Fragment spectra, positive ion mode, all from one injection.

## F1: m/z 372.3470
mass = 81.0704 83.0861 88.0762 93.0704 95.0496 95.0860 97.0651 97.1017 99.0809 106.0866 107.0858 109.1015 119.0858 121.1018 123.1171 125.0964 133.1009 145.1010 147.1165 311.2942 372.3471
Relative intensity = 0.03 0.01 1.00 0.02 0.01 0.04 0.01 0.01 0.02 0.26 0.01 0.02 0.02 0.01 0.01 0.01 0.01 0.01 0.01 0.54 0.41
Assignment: Likely formula C22H45NO3 ([M+H]+, ion C22H46NO3+). Confidence 0.99. Eluted at 9.9 min.
Annotated peaks: 372.3471 C22H46NO3+ (precursor); 311.2942 C20H39O2+ (C2H7NO lost); 106.0866 C4H12NO2+; 88.0762 C4H10NO+
Possible structures for C22H45NO3 [M+H]+ (probability): N,N-bis(2-hydroxyethyl)octadecanamide, CCCCCCCCCCCCCCCCCC(=O)N(CCO)CCO 0.28; 2-(2-hydroxyethylamino)ethyl octadecanoate, CCCCCCCCCCCCCCCCCC(=O)OCCNCCO 0.24; other 0.48

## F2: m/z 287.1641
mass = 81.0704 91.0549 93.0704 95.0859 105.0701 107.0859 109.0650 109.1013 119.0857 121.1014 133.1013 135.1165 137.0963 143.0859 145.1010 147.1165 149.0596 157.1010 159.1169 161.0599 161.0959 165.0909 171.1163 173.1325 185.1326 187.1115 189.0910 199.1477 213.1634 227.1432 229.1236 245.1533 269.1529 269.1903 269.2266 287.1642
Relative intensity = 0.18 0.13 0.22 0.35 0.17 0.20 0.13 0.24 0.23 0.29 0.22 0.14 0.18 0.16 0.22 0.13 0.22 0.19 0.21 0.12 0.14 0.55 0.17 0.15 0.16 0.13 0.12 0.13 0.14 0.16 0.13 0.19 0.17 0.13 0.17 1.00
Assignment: The ion is C18H23O3+. Confidence 0.99. Eluted at 10.0 min.
Annotated peaks: 287.1642 C18H23O3+ (precursor); 245.1533 C16H21O2+ (C2H2O lost); 229.1236 C15H17O2+ (C3H6O lost); 227.1432 C16H19O+ (C2H4O2 lost); 213.1634 C16H21+ (C2H2O3 lost); 199.1477 C15H19+ (C3H4O3 lost); 189.0910 C12H13O2+ (C6H10O lost); 187.1115 C13H15O+; 185.1326 C14H17+; 173.1325 C13H17+; 171.1163 C13H15+; 165.0909 C10H13O2+; 161.0959 C11H13O+; 161.0599 C10H9O2+; 159.1169 C12H15+; 157.1010 C12H13+; 149.0596 C9H9O2+; 147.1165 C11H15+; 145.1010 C11H13+; 143.0859 C11H11+; 137.0963 C9H13O+; 135.1165 C10H15+; 133.1013 C10H13+; 121.1014 C9H13+; 119.0857 C9H11+; 109.1013 C8H13+; 109.0650 C7H9O+; 107.0859 C8H11+; 105.0701 C8H9+; 95.0859 C7H11+; 93.0704 C7H9+; 91.0549 C7H7+; 81.0704 C6H9+

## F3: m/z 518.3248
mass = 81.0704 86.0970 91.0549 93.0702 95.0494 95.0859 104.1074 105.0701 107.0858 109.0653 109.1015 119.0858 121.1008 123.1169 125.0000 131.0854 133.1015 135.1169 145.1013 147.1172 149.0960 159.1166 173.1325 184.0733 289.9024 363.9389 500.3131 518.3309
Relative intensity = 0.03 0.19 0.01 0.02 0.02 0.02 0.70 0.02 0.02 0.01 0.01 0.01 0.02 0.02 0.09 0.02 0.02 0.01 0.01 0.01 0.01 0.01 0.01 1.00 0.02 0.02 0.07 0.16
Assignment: lysophosphatidylcholine; LPC 18:3; C26H48NO7P; [M+H]+. Eluted at 9.8 min.
Annotated peaks: 518.3309 C26H49NO7P+ (precursor); 500.3131 C26H47NO6P+ (H2O lost); 184.0733 C5H15NO4P+; 125.0000 C2H6O4P+; 104.1074 C5H14NO+; 86.0970 C5H12N+

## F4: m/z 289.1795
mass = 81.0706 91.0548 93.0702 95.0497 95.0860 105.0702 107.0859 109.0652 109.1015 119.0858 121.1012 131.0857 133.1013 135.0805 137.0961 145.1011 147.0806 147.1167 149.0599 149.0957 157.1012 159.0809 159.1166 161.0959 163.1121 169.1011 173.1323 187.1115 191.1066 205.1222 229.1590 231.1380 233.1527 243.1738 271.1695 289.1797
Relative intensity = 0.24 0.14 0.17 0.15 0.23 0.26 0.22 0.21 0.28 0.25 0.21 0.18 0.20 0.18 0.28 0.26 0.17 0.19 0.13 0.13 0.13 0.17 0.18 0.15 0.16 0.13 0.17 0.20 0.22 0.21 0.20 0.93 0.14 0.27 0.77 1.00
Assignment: The ion is C18H25O3+. Confidence 1.00. Eluted at 9.9 min.
Annotated peaks: 289.1797 C18H25O3+ (precursor); 271.1695 C18H23O2+ (H2O lost); 231.1380 C15H19O2+ (C3H6O lost); 229.1590 C16H21O+ (C2H4O2 lost); 205.1222 C13H17O2+ (C5H8O lost); 191.1066 C12H15O2+ (C6H10O lost); 187.1115 C13H15O+; 173.1323 C13H17+; 169.1011 C13H13+; 163.1121 C11H15O+; 161.0959 C11H13O+; 159.1166 C12H15+; 159.0809 C11H11O+; 157.1012 C12H13+; 149.0957 C10H13O+; 149.0599 C9H9O2+; 147.1167 C11H15+; 147.0806 C10H11O+; 145.1011 C11H13+; 137.0961 C9H13O+; 135.0805 C9H11O+; 133.1013 C10H13+; 131.0857 C10H11+; 121.1012 C9H13+; 119.0858 C9H11+; 109.1015 C8H13+; 109.0652 C7H9O+; 107.0859 C8H11+; 105.0702 C8H9+; 95.0860 C7H11+; 95.0497 C6H7O+; 93.0702 C7H9+; 91.0548 C7H7+; 81.0706 C6H9+

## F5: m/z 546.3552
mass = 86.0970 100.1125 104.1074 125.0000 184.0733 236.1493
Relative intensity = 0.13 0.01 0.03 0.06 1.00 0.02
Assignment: Lipid: LPC 20:3 (C28H52NO7P, [M+H]+). The chain is known only by its carbons and double bonds. Eluted at 10.1 min.
Annotated peaks: 184.0733 C5H15NO4P+; 125.0000 C2H6O4P+; 86.0970 C5H12N+

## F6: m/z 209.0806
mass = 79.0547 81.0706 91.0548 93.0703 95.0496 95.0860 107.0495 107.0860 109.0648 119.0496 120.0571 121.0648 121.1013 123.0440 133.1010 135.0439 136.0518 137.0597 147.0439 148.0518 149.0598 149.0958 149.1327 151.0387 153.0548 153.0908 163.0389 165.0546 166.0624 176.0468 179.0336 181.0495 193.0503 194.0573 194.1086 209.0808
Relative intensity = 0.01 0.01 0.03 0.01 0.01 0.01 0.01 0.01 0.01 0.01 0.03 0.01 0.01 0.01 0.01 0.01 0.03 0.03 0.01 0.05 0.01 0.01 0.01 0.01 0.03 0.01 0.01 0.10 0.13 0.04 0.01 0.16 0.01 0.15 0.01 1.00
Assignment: The ion is C11H13O4+. Confidence 1.00. Eluted at 10.1 min.
Annotated peaks: 209.0808 C11H13O4+ (precursor); 194.0573 C10H10O4+•; 193.0503 C10H9O4+ (CH4 lost); 181.0495 C9H9O4+ (C2H4 lost); 179.0336 C9H7O4+ (C2H6 lost); 176.0468 C10H8O3+•; 166.0624 C9H10O3+•; 165.0546 C9H9O3+ (C2H4O lost); 163.0389 C9H7O3+ (C2H6O lost); 153.0908 C9H13O2+ (C2O2 lost); 153.0548 C8H9O3+ (C3H4O lost); 151.0387 C8H7O3+ (C3H6O lost); 149.0598 C9H9O2+ (C2H4O2 lost); 148.0518 C9H8O2+•; 147.0439 C9H7O2+ (C2H6O2 lost); 137.0597 C8H9O2+ (C3H4O2 lost); 136.0518 C8H8O2+•; 135.0439 C8H7O2+ (C3H6O2 lost); 123.0440 C7H7O2+ (C4H6O2 lost); 121.1013 C9H13+ (C2O4 lost); 121.0648 C8H9O+ (C3H4O3 lost); 120.0571 C8H8O+•; 119.0496 C8H7O+ (C3H6O3 lost); 109.0648 C7H9O+; 107.0860 C8H11+; 107.0495 C7H7O+; 95.0860 C7H11+; 95.0496 C6H7O+; 93.0703 C7H9+; 91.0548 C7H7+; 81.0706 C6H9+; 79.0547 C6H7+

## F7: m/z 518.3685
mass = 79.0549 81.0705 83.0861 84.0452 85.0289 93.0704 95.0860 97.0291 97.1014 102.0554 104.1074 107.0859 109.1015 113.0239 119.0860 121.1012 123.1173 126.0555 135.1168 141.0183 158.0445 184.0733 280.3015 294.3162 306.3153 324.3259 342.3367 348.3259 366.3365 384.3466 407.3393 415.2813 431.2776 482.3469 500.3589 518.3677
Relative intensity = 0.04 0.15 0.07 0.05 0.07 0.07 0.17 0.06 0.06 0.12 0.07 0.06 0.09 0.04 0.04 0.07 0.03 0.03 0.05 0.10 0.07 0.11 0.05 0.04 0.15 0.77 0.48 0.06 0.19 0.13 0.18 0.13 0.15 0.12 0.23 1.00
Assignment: Best ion formula, uncertain: C27H52NO8+. Confidence 0.76. Eluted at 10.0 min.
Annotated peaks: 518.3677 C27H52NO8+ (precursor); 500.3589 C27H50NO7+ (H2O lost); 407.3393 C25H45NO3+•; 366.3365 C23H44NO2+; 348.3259 C23H42NO+; 342.3367 C21H44NO2+; 324.3259 C21H42NO+; 306.3153 C21H40N+; 294.3162 C20H40N+; 280.3015 C19H38N+; 184.0733 C9H12O4+•; 158.0445 C6H8NO4+; 141.0183 C6H5O4+; 135.1168 C10H15+; 126.0555 C6H8NO2+; 123.1173 C9H15+; 121.1012 C9H13+; 119.0860 C9H11+; 113.0239 C5H5O3+; 109.1015 C8H13+; 107.0859 C8H11+; 104.1074 C5H14NO+; 102.0554 C4H8NO2+; 97.1014 C7H13+; 97.0291 C5H5O2+; 95.0860 C7H11+; 93.0704 C7H9+; 85.0289 C4H5O2+; 84.0452 C4H6NO+; 83.0861 C6H11+; 81.0705 C6H9+; 79.0549 C6H7+

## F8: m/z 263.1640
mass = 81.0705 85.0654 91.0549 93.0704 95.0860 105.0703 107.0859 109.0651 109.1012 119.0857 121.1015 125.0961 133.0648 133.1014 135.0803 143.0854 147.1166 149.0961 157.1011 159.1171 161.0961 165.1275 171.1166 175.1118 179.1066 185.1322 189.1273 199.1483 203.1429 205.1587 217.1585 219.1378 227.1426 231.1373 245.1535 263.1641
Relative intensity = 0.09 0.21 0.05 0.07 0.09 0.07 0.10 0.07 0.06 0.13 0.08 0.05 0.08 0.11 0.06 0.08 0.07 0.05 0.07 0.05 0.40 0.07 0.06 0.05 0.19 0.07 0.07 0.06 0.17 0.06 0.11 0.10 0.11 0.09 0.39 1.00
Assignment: The ion is C16H23O3+. Confidence 1.00. Eluted at 9.8 min.
Annotated peaks: 263.1641 C16H23O3+ (precursor); 245.1535 C16H21O2+ (H2O lost); 227.1426 C16H19O+ (2 H2O lost); 219.1378 C14H19O2+ (C2H4O lost); 217.1585 C15H21O+ (CH2O2 lost); 205.1587 C14H21O+ (C2H2O2 lost); 203.1429 C14H19O+ (C2H4O2 lost); 199.1483 C15H19+ (CH2O2 + H2O lost); 189.1273 C13H17O+ (C3H6O2 lost); 185.1322 C14H17+ (C2H6O3 lost); 179.1066 C11H15O2+ (C5H8O lost); 175.1118 C12H15O+ (C4H8O2 lost); 171.1166 C13H15+ (C3H8O3 lost); 165.1275 C11H17O+ (C5H6O2 lost); 161.0961 C11H13O+; 159.1171 C12H15+; 157.1011 C12H13+; 149.0961 C10H13O+; 147.1166 C11H15+; 143.0854 C11H11+; 135.0803 C9H11O+; 133.1014 C10H13+; 133.0648 C9H9O+; 125.0961 C8H13O+; 121.1015 C9H13+; 119.0857 C9H11+; 109.1012 C8H13+; 109.0651 C7H9O+; 107.0859 C8H11+; 105.0703 C8H9+; 95.0860 C7H11+; 93.0704 C7H9+; 91.0549 C7H7+; 85.0654 C5H9O+; 81.0705 C6H9+

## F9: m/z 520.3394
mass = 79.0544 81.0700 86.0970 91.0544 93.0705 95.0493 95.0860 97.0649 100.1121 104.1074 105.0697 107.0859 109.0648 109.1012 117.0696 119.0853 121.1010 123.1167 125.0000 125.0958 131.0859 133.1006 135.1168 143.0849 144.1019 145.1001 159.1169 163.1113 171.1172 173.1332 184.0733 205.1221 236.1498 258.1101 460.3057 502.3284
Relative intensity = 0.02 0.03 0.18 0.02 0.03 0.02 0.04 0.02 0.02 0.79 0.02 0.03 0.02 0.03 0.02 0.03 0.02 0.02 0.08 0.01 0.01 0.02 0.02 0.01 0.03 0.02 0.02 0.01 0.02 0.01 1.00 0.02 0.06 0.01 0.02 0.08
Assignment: [M+H]+ of LPC 18:2, C26H50NO7P (rule-based lipid annotation). Eluted at 10.1 min.
Annotated peaks: 184.0733 C5H15NO4P+; 125.0000 C2H6O4P+; 104.1074 C5H14NO+; 86.0970 C5H12N+

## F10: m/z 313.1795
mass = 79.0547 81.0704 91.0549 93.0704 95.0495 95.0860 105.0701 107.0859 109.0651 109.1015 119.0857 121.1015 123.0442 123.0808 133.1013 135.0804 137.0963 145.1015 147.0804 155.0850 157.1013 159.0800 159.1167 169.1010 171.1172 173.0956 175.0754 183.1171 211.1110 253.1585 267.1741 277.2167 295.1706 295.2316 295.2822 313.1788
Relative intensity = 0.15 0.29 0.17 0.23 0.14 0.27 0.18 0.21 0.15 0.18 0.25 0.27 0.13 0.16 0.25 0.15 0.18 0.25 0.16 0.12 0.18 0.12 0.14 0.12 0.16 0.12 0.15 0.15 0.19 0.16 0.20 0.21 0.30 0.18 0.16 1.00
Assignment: The ion is C20H25O3+. Confidence 1.00. Eluted at 9.9 min.
Annotated peaks: 313.1788 C20H25O3+ (precursor); 295.1706 C20H23O2+ (H2O lost); 267.1741 C19H23O+ (CH2O2 lost); 253.1585 C18H21O+ (C2H4O2 lost); 183.1171 C14H15+; 175.0754 C11H11O2+; 173.0956 C12H13O+; 171.1172 C13H15+; 169.1010 C13H13+; 159.1167 C12H15+; 159.0800 C11H11O+; 157.1013 C12H13+; 155.0850 C12H11+; 147.0804 C10H11O+; 145.1015 C11H13+; 137.0963 C9H13O+; 135.0804 C9H11O+; 133.1013 C10H13+; 123.0808 C8H11O+; 123.0442 C7H7O2+; 121.1015 C9H13+; 119.0857 C9H11+; 109.1015 C8H13+; 109.0651 C7H9O+; 107.0859 C8H11+; 105.0701 C8H9+; 95.0860 C7H11+; 95.0495 C6H7O+; 93.0704 C7H9+; 91.0549 C7H7+; 81.0704 C6H9+; 79.0547 C6H7+

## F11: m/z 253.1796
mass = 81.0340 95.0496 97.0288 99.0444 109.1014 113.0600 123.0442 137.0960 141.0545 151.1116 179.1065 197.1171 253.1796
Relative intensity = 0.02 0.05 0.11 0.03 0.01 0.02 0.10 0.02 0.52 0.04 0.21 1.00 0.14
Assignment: Likely formula C15H24O3 ([M+H]+, ion C15H25O3+). Confidence 0.94. Eluted at 9.9 min.
Annotated peaks: 253.1796 C15H25O3+ (precursor); 197.1171 C11H17O3+ (C4H8 lost); 179.1065 C11H15O2+ (C4H10O lost); 151.1116 C10H15O+; 141.0545 C7H9O3+; 123.0442 C7H7O2+; 97.0288 C5H5O2+; 95.0496 C6H7O+
Possible structures for C15H24O3 [M+H]+ (probability): 5,7-ditert-butyl-8-oxabicyclo[3.2.1]octane-3,6-dione, CC(C)(C)C1C(=O)C2(C(C)(C)C)CC(=O)CC1O2 0.09; CC(C)(C)CC(=O)C=CC=CC(=O)OC(C)(C)C (in silico) 0.04; other 0.87

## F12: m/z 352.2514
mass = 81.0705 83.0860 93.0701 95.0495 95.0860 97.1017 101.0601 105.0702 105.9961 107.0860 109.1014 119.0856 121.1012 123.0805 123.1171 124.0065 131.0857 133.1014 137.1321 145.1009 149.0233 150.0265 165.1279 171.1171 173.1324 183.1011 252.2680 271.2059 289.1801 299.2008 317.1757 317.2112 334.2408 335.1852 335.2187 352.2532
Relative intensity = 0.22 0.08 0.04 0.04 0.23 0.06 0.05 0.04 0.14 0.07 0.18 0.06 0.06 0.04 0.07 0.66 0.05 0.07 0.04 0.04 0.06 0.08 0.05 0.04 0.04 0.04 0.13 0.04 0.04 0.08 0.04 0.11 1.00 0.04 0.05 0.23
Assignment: Likely formula C17H37NO4S ([M+H]+, ion C17H38NO4S+). Confidence 0.93. Eluted at 9.8 min.
Annotated peaks: 352.2532 C17H38NO4S+ (precursor); 334.2408 C17H36NO3S+ (H2O lost); 183.1011 C10H15O3+; 173.1324 C13H17+; 165.1279 C11H17O+; 137.1321 C10H17+; 133.1014 C10H13+; 131.0857 C10H11+; 124.0065 C2H6NO3S+; 123.1171 C9H15+; 123.0805 C8H11O+; 121.1012 C9H13+; 119.0856 C9H11+; 109.1014 C8H13+; 107.0860 C8H11+; 105.9961 C2H4NO2S+; 101.0601 C5H9O2+; 97.1017 C7H13+; 95.0860 C7H11+; 83.0860 C6H11+; 81.0705 C6H9+

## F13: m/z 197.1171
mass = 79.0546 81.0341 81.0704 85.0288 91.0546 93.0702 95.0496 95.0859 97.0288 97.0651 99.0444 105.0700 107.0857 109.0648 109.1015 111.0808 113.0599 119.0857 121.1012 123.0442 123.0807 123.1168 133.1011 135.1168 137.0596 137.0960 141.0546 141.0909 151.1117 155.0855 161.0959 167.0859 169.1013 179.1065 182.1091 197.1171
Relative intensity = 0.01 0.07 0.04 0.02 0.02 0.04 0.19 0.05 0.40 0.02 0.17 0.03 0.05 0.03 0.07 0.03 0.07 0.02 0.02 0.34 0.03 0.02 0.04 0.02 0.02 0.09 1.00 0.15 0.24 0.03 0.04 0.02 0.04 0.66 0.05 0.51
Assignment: The ion is C11H17O3+. Confidence 1.00. Eluted at 9.9 min.
Annotated peaks: 197.1171 C11H17O3+ (precursor); 179.1065 C11H15O2+ (H2O lost); 161.0959 C11H13O+ (2 H2O lost); 151.1117 C10H15O+ (CH2O2 lost); 141.0909 C8H13O2+ (C3H4O lost); 141.0546 C7H9O3+ (C4H8 lost); 137.0960 C9H13O+ (C2H4O2 lost); 123.0442 C7H7O2+ (C4H10O lost); 113.0599 C6H9O2+ (C5H8O lost); 109.1015 C8H13+ (C3H4O3 lost); 107.0857 C8H11+ (C3H6O3 lost); 99.0444 C5H7O2+ (C6H10O lost); 97.0288 C5H5O2+; 95.0859 C7H11+; 95.0496 C6H7O+; 93.0702 C7H9+; 81.0341 C5H5O+

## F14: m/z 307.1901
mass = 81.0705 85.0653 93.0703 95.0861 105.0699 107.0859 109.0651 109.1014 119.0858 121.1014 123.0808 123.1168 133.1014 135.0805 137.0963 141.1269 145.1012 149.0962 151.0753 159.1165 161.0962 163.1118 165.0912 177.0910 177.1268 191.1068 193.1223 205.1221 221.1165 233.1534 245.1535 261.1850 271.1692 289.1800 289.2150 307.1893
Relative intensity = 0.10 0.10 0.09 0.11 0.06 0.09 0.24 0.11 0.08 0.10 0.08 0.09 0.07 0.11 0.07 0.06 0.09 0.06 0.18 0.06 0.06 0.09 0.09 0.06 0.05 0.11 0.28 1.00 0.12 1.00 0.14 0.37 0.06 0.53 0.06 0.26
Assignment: The ion is C18H27O4+. Confidence 0.98. Eluted at 9.9 min.
Annotated peaks: 307.1893 C18H27O4+ (precursor); 289.1800 C18H25O3+ (H2O lost); 271.1692 C18H23O2+ (2 H2O lost); 261.1850 C17H25O2+ (CH2O2 lost); 245.1535 C16H21O2+ (C2H6O2 lost); 233.1534 C15H21O2+ (C3H6O2 lost); 205.1221 C13H17O2+; 193.1223 C12H17O2+; 191.1068 C12H15O2+; 177.0910 C11H13O2+; 165.0912 C10H13O2+; 163.1118 C11H15O+; 161.0962 C11H13O+; 159.1165 C12H15+; 151.0753 C9H11O2+; 149.0962 C10H13O+; 145.1012 C11H13+; 141.1269 C9H17O+; 137.0963 C9H13O+; 135.0805 C9H11O+; 133.1014 C10H13+; 123.1168 C9H15+; 123.0808 C8H11O+; 121.1014 C9H13+; 119.0858 C9H11+; 109.1014 C8H13+; 109.0651 C7H9O+; 107.0859 C8H11+; 105.0699 C8H9+; 95.0861 C7H11+; 93.0703 C7H9+; 85.0653 C5H9O+; 81.0705 C6H9+

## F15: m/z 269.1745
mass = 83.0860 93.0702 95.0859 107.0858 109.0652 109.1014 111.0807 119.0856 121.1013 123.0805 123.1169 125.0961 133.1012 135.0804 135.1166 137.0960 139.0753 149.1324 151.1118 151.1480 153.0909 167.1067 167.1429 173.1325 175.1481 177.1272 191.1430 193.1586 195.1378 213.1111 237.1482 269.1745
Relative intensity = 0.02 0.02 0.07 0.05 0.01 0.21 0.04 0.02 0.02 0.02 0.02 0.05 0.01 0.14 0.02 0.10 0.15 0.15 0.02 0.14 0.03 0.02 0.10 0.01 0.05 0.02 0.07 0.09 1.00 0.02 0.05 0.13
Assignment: The ion is C15H25O4+. Confidence 1.00. Eluted at 9.8 min.
Annotated peaks: 269.1745 C15H25O4+ (precursor); 237.1482 C14H21O3+ (CH4O lost); 195.1378 C12H19O2+ (C3H6O2 lost); 193.1586 C13H21O+ (C2H4O3 lost); 191.1430 C13H19O+ (C2H6O3 lost); 175.1481 C13H19+ (C2H6O4 lost); 167.1429 C11H19O+; 151.1480 C11H19+; 149.1324 C11H17+; 139.0753 C8H11O2+; 137.0960 C9H13O+; 135.0804 C9H11O+; 125.0961 C8H13O+; 109.1014 C8H13+; 107.0858 C8H11+; 95.0859 C7H11+

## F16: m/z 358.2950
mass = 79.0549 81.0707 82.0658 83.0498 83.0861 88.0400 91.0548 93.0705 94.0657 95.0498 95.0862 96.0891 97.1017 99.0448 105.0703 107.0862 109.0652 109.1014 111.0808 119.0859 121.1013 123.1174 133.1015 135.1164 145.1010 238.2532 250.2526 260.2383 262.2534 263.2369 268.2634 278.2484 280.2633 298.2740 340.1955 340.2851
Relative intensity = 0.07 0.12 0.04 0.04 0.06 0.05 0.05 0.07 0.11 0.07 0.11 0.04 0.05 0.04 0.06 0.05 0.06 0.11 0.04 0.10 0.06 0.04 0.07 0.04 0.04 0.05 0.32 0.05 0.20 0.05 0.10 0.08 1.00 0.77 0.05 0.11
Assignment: The ion is C20H40NO4+. Confidence 0.98. Eluted at 9.8 min.
Annotated peaks: 340.2851 C20H38NO3+ (H2O lost); 298.2740 C18H36NO2+ (C2H4O2 lost); 280.2633 C18H34NO+ (C2H6O3 lost); 278.2484 C18H32NO+ (C2H8O3 lost); 268.2634 C17H34NO+ (C3H6O3 lost); 263.2369 C18H31O+ (C2H9NO3 lost); 262.2534 C18H32N+ (C2H8O4 lost); 260.2383 C18H30N+ (C2H10O4 lost); 250.2526 C17H32N+; 238.2532 C16H32N+; 145.1010 C11H13+; 135.1164 C10H15+; 133.1015 C10H13+; 123.1174 C9H15+; 121.1013 C9H13+; 119.0859 C9H11+; 109.1014 C8H13+; 109.0652 C7H9O+; 107.0862 C8H11+; 105.0703 C8H9+; 97.1017 C7H13+; 95.0862 C7H11+; 95.0498 C6H7O+; 94.0657 C6H8N+; 93.0705 C7H9+; 91.0548 C7H7+; 88.0400 C3H6NO2+; 83.0861 C6H11+; 83.0498 C5H7O+; 82.0658 C5H8N+; 81.0707 C6H9+; 79.0549 C6H7+

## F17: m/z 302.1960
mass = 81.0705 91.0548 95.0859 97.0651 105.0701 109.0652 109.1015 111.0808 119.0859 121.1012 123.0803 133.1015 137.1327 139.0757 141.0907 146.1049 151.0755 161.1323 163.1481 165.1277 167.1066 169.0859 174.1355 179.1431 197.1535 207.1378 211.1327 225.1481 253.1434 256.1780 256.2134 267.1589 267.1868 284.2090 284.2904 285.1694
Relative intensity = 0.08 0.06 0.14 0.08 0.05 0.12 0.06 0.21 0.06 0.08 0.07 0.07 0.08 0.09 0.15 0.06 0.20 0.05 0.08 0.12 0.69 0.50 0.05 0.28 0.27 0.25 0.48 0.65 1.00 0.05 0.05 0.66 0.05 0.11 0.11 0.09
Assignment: Likely formula C15H24O5 ([M+NH4]+, ion C15H28NO5+). Confidence 0.99. Eluted at 9.9 min.
Annotated peaks: 285.1694 C15H25O5+ (NH3 lost); 267.1589 C15H23O4+ (H2O + NH3 lost); 253.1434 C14H21O4+ (CH7NO lost); 225.1481 C13H21O3+ (C2H7NO2 lost); 211.1327 C12H19O3+ (C3H9NO2 lost); 207.1378 C13H19O2+ (C2H9NO3 lost); 197.1535 C12H21O2+; 179.1431 C12H19O+; 169.0859 C9H13O3+; 167.1066 C10H15O2+; 165.1277 C11H17O+; 163.1481 C12H19+; 161.1323 C12H17+; 151.0755 C9H11O2+; 141.0907 C8H13O2+; 139.0757 C8H11O2+; 137.1327 C10H17+; 133.1015 C10H13+; 123.0803 C8H11O+; 121.1012 C9H13+; 119.0859 C9H11+; 111.0808 C7H11O+; 109.1015 C8H13+; 109.0652 C7H9O+; 105.0701 C8H9+; 97.0651 C6H9O+; 95.0859 C7H11+; 91.0548 C7H7+; 81.0705 C6H9+

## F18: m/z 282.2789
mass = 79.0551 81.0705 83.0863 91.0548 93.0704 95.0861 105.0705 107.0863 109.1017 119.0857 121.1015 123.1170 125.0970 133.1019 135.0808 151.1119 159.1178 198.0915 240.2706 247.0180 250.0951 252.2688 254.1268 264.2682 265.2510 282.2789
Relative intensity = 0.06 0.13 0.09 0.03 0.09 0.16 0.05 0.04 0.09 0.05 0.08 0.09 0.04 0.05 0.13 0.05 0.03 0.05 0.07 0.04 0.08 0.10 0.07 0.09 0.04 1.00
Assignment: The ion is C18H36NO+. Confidence 0.99. Eluted at 10.0 min.
Annotated peaks: 282.2789 C18H36NO+ (precursor); 264.2682 C18H34N+ (H2O lost); 252.2688 C17H34N+ (CH2O lost); 151.1119 C10H15O+; 133.1019 C10H13+; 125.0970 C8H13O+; 123.1170 C9H15+; 121.1015 C9H13+; 119.0857 C9H11+; 109.1017 C8H13+; 107.0863 C8H11+; 105.0705 C8H9+; 95.0861 C7H11+; 93.0704 C7H9+; 91.0548 C7H7+; 83.0863 C6H11+; 81.0705 C6H9+; 79.0551 C6H7+

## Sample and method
Source given for the study: environmental samples
Acquired on: Q Exactive
Study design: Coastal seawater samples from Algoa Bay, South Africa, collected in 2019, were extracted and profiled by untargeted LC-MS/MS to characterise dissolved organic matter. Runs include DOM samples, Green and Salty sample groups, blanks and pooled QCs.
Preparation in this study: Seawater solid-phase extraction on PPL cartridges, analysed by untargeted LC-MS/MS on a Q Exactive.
Extract: PPL solid-phase extraction
Material: coastal sea water DOM
Study: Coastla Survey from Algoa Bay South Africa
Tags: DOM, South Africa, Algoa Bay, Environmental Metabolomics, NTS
